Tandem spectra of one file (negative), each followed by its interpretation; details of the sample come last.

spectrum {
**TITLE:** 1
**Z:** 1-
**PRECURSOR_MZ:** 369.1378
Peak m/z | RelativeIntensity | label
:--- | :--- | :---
58.996 | 16 | C2H3S-
69.101 | 5 | 
74.991 | 4 | C2H3OS-
102.986 | 100 | C3H3O2S-
163.007 | 5 | C5H7O4S-
}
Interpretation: C18H25O6S-; most likely C18H26O6S as [M-H]-. No structure assigned. CE 27.5.

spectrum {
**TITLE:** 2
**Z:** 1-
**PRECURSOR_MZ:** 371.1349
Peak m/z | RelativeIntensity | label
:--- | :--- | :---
59.014 | 100 | C2H3O2-
71.014 | 50 | C3H3O2-
72.993 | 5 | C2HO3-
85.030 | 10 | C4H5O2-
89.025 | 62 | C3H5O3-
101.025 | 29 | C4H5O3-
113.024 | 17 | C5H5O3-
119.035 | 28 | C4H7O4-
371.135 | 82 | precursor
}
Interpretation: C17H23O9-; most likely C17H24O9 as [M-H]-. No structure assigned. CE 27.5.

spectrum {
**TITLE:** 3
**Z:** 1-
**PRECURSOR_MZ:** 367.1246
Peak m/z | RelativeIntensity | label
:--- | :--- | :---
51.064 | 5 | 
59.014 | 39 | C2H3O2-
71.014 | 28 | C3H3O2-
85.030 | 24 | C4H5O2-
89.024 | 9 | C3H5O3-
109.030 | 5 | C6H5O2-
113.025 | 100 | C5H5O3-
155.035 | 9 | C7H7O4-
}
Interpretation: Ion formula C14H23O11-; adduct and structure open. CE 27.5.

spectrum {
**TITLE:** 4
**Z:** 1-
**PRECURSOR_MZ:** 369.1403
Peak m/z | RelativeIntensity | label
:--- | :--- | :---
59.014 | 100 | C2H3O2-
71.014 | 57 | C3H3O2-
89.025 | 61 | C3H5O3-
101.025 | 31 | C4H5O3-
179.056 | 65 | C6H11O6- loss of C8H14O5
271.766 | 20 | 
}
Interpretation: Ion formula C14H25O11-; adduct and structure open. CE 27.5.

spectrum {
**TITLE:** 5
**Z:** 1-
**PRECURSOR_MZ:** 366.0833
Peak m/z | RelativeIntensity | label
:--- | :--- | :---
160.041 | 100 | C9H6NO2-
161.044 | 5 | 
204.030 | 4 | C10H6NO4- loss of C6H10O5
366.083 | 15 | precursor
}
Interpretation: C16H16NO9-; most likely C16H17NO9 as [M-H]-. No structure assigned. CE 27.5.
Chance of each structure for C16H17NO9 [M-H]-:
  Xanthurenate-8-O-glucoside, O=C(O)c1cc(O)c2cccc(OC3OC(CO)C(O)C(O)C3O)c2n1: 0.35
  Zeanoside B, O=C(O)c1cc(=O)[nH]c2c(OC3OC(CO)C(O)C(O)C3O)cccc12: 0.16
  O=C(O)c1cc(OC2OC(CO)C(O)C(O)C2O)nc2c(O)cccc12 (in silico): 0.03
  none of these: 0.46

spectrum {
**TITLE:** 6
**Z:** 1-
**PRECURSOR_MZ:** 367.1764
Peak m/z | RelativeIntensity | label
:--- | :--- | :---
55.019 | 6 | C3H3O-
57.034 | 11 | C3H5O-
59.014 | 28 | C2H3O2-
71.014 | 100 | C3H3O2-
73.030 | 17 | C3H5O2-
83.014 | 10 | C4H3O2-
85.030 | 61 | C4H5O2-
87.009 | 4 | C3H3O3-
89.025 | 12 | C3H5O3-
95.014 | 17 | C5H3O2-
99.009 | 6 | C4H3O3-
101.025 | 15 | C4H5O3-
113.025 | 81 | C5H5O3-
136.053 | 14 | C8H8O2-•
138.069 | 15 | C8H10O2-•
151.077 | 14 | C9H11O2-
152.085 | 95 | C9H12O2-•
153.092 | 78 | C9H13O2-
161.046 | 7 | C6H9O5-
161.097 | 5 | C11H13O-
163.113 | 5 | C11H15O-
165.092 | 6 | C10H13O2-
190.100 | 5 | 
204.946 | 6 | 
205.123 | 74 | C13H17O2- loss of C6H10O5
206.127 | 5 | 
223.134 | 6 | C13H19O3- loss of C6H8O4
367.176 | 20 | precursor
}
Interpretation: C19H27O7-; most likely C19H28O7 as [M-H]-. No structure assigned. CE 27.5.

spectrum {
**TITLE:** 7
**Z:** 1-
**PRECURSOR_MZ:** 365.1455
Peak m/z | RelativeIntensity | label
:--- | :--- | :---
59.014 | 100 | C2H3O2-
71.014 | 19 | C3H3O2-
73.030 | 7 | C3H5O2-
83.014 | 7 | C4H3O2-
85.030 | 7 | C4H5O2-
89.025 | 11 | C3H5O3-
101.024 | 17 | C4H5O3-
111.009 | 12 | C5H3O3-
113.025 | 10 | C5H5O3-
143.035 | 9 | C6H7O4-
161.046 | 9 | C6H9O5-
}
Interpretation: Ion formula C15H25O10-; adduct and structure open. CE 27.5.

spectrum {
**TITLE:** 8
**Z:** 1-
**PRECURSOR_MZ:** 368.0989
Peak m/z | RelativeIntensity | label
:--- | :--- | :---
119.050 | 100 | C8H7O-
120.054 | 6 | 
163.040 | 98 | C9H7O3-
164.044 | 5 | 
}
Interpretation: Tentative composition C16H18NO9-. CE 27.5.

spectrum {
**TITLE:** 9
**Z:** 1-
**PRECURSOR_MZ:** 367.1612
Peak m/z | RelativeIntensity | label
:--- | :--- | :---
59.014 | 26 | C2H3O2-
71.014 | 41 | C3H3O2-
73.030 | 14 | C3H5O2-
83.014 | 7 | C4H3O2-
85.030 | 20 | C4H5O2-
89.025 | 9 | C3H5O3-
99.009 | 6 | C4H3O3-
101.024 | 38 | C4H5O3-
113.025 | 17 | C5H5O3-
119.050 | 5 | C8H7O-
159.030 | 4 | C6H7O5-
161.046 | 18 | C6H9O5-
235.119 | 100 | C10H19O6- loss of C5H8O4
236.123 | 6 | 
367.160 | 8 | precursor
}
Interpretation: Ion formula C15H27O10-; adduct and structure open. CE 27.5.

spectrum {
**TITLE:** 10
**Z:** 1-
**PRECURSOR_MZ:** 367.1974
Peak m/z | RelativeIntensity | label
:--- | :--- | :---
59.014 | 100 | C2H3O2-
71.014 | 21 | C3H3O2-
73.030 | 4 | C3H5O2-
85.030 | 9 | C4H5O2-
101.025 | 12 | C4H5O3-
113.024 | 11 | C5H5O3-
161.046 | 19 | C6H9O5-
307.176 | 18 | C14H27O7- loss of C2H4O2
}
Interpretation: Level 3: related to the [M+HCOO]- ion of 2-(hydroxymethyl)-6-(3-hydroxy-6-methylheptoxy)oxane-3,4,5-triol, CC(C)CCC(O)CCOC1OC(CO)C(O)C(O)C1O, with +CH2 (+14.0157 Da). 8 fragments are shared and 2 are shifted. So [M+HCOO]- of C15H30O7. Probably one more CH2 (methylated form or homolog); the site is not known. The link is tentative. CE 27.5.

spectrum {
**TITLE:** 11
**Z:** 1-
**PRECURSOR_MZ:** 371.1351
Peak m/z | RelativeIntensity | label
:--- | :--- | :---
58.006 | 5 | 
59.014 | 100 | C2H3O2-
71.014 | 47 | C3H3O2-
85.030 | 10 | C4H5O2-
89.025 | 63 | C3H5O3-
101.025 | 34 | C4H5O3-
113.025 | 21 | C5H5O3-
119.035 | 32 | C4H7O4-
371.135 | 94 | precursor
}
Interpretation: C17H23O9-; most likely C17H24O9 as [M-H]-. No structure assigned. CE 27.5.

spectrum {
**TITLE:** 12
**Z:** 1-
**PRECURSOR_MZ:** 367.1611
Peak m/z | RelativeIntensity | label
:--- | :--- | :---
55.019 | 6 | C3H3O-
57.034 | 4 | C3H5O-
59.014 | 43 | C2H3O2-
71.014 | 54 | C3H3O2-
73.030 | 28 | C3H5O2-
83.014 | 13 | C4H3O2-
85.030 | 29 | C4H5O2-
87.009 | 5 | C3H3O3-
89.024 | 13 | C3H5O3-
95.014 | 5 | C5H3O2-
99.009 | 12 | C4H3O3-
101.024 | 62 | C4H5O3-
113.025 | 25 | C5H5O3-
119.050 | 13 | C8H7O-
134.038 | 16 | C8H6O2-•
144.046 | 11 | 
159.030 | 5 | C6H7O5-
161.046 | 22 | C6H9O5-
163.040 | 7 | C9H7O3-
193.051 | 19 | C10H9O4- loss of C5H18O6
235.119 | 100 | C10H19O6- loss of C5H8O4
236.122 | 8 | 
367.161 | 64 | precursor
}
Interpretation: Ion formula C15H27O10-; adduct and structure open. CE 27.5.

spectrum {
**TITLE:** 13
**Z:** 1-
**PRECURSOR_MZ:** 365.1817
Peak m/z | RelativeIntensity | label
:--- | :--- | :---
59.014 | 100 | C2H3O2-
71.014 | 56 | C3H3O2-
73.029 | 14 | C3H5O2-
83.014 | 7 | C4H3O2-
85.030 | 22 | C4H5O2-
89.024 | 39 | C3H5O3-
99.009 | 4 | C4H3O3-
101.025 | 43 | C4H5O3-
113.025 | 22 | C5H5O3-
119.035 | 16 | C4H7O4-
161.046 | 20 | C6H9O5-
179.056 | 5 | C6H11O6- loss of C10H18O3
203.129 | 7 | C10H19O4- loss of C6H10O5
365.181 | 39 | precursor
}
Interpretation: Ion formula C16H29O9-; adduct and structure open. Likely class: Fatty Acyls. CE 27.5.

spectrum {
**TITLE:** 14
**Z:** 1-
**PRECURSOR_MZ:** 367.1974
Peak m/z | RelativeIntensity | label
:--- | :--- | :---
59.014 | 100 | C2H3O2-
119.050 | 35 | 
163.040 | 25 | 
307.177 | 8 | C14H27O7- loss of C2H4O2
}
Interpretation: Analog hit: 2-(hydroxymethyl)-6-(3-hydroxy-6-methylheptoxy)oxane-3,4,5-triol | CC(C)CCC(O)CCOC1OC(CO)C(O)C(O)C1O | [M+HCOO]- | delta +14.0157 | +CH2. (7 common, 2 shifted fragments) That gives C15H30O7 ([M+HCOO]-). The link is tentative. CE 27.5.

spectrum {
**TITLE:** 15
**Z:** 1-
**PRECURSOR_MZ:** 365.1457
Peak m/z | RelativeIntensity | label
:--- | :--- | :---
59.014 | 100 | C2H3O2-
71.014 | 21 | C3H3O2-
73.029 | 5 | C3H5O2-
85.030 | 6 | C4H5O2-
89.025 | 16 | C3H5O3-
101.025 | 15 | C4H5O3-
113.025 | 9 | C5H5O3-
119.035 | 7 | C4H7O4-
161.046 | 7 | C6H9O5-
}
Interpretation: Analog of 2-methylidene-4-[(2R,3R,4S,5S,6R)-3,4,5-trihydroxy-6-(hydroxymethyl)oxan-2-yl]oxybutanoic acid (C=C(CCOC1OC(CO)C(O)C(O)C1O)C(=O)O); mass difference +88.0524, +C4H8O2. (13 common, 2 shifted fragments) So [M-H]- of C15H26O10. The formula is firmer than the structure. CE 27.5.

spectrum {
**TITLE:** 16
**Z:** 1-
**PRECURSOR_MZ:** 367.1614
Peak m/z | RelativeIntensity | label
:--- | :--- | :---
55.019 | 4 | 
59.014 | 26 | C2H3O2-
71.014 | 41 | C3H3O2-
73.030 | 14 | C3H5O2-
83.014 | 10 | C4H3O2-
85.030 | 22 | C4H5O2-
89.025 | 7 | C3H5O3-
99.009 | 6 | C4H3O3-
101.024 | 43 | C4H5O3-
113.025 | 19 | C5H5O3-
119.050 | 6 | 
161.046 | 19 | C6H9O5-
235.119 | 100 | C10H19O6- loss of C5H8O4
236.122 | 7 | 
367.161 | 8 | precursor
}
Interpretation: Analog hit: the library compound | CCCOC1OC(CO)C(O)C(O)C1OC1OCC(O)C(O)C1O | [M-H]- | delta +14.0157 | +CH2. 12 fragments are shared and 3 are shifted. That gives C15H28O10 ([M-H]-). Most simply one more CH2 (methylated form or homolog), position undetermined. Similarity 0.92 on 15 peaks. CE 27.5.

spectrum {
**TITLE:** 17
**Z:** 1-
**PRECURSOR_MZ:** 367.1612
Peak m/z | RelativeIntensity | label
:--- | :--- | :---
59.014 | 26 | C2H3O2-
71.014 | 38 | C3H3O2-
73.030 | 15 | C3H5O2-
83.014 | 8 | C4H3O2-
85.030 | 19 | C4H5O2-
89.025 | 8 | C3H5O3-
99.009 | 7 | C4H3O3-
101.025 | 43 | C4H5O3-
113.025 | 16 | C5H5O3-
119.050 | 12 | 
161.046 | 16 | C6H9O5-
163.040 | 8 | 
235.119 | 100 | C10H19O6- loss of C5H8O4
236.122 | 7 | 
367.160 | 7 | precursor
}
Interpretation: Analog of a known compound (CCCOC1OC(CO)C(O)C(O)C1OC1OCC(O)C(O)C1O); mass difference +14.0157, +CH2. 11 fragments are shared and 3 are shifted. Formula C15H28O10, [M-H]-. Most simply one more CH2 (methylated form or homolog), position undetermined. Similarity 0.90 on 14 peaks. CE 27.5.

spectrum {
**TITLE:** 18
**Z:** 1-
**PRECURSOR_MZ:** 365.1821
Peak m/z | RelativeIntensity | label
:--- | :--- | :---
59.014 | 100 | C2H3O2-
71.014 | 12 | C3H3O2-
89.025 | 12 | C3H5O3-
101.025 | 8 | C4H5O3-
113.025 | 4 | C5H5O3-
119.035 | 7 | C4H7O4-
159.104 | 5 | C8H15O3-
365.182 | 12 | precursor
}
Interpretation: Ion formula C16H29O9-; adduct and structure open. CE 27.5.

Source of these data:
Study organism: Lygodium japonicum
Acquired on: Q Exactive
Title: Reference metabolome of Lygodium japonicum, several tissues, redundant spectra removed
